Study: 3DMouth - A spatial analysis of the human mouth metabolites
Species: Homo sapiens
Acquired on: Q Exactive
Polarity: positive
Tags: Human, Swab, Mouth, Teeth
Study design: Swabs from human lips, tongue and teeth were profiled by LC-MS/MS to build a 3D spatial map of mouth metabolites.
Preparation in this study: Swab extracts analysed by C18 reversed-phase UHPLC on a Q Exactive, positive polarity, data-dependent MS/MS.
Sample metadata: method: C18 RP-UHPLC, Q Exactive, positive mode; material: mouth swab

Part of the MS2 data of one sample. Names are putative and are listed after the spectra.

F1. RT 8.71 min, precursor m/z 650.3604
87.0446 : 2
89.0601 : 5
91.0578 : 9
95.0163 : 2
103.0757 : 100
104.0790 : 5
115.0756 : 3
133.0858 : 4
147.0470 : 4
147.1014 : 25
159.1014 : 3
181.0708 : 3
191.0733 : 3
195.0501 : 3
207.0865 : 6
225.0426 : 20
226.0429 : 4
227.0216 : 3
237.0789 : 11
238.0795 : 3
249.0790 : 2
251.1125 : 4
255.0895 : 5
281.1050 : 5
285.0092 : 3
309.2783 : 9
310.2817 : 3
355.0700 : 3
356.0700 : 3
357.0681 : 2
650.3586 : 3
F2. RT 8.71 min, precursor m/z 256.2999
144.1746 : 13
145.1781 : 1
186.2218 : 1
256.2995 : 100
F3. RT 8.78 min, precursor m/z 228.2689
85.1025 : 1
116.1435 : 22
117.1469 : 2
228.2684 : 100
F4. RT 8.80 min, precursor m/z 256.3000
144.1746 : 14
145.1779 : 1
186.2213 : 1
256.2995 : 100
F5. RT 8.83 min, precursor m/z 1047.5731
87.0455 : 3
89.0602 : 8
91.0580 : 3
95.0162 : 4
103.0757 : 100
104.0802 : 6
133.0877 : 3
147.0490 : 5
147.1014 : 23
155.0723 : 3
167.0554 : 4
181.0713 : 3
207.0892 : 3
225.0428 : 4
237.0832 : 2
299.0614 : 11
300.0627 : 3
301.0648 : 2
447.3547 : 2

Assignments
F1 (650.3604): No annotation.
F2 (256.2999): Ion formula C17H38N+; adduct and structure open. Confidence 1.00.
F3 (228.2689): Ion formula C15H34N+; adduct and structure open. Confidence 0.98.
F4 (256.3000): Ion formula C17H38N+; adduct and structure open. Likely class: Organonitrogen compounds. Confidence 1.00.
F5 (1047.5731): No annotation.
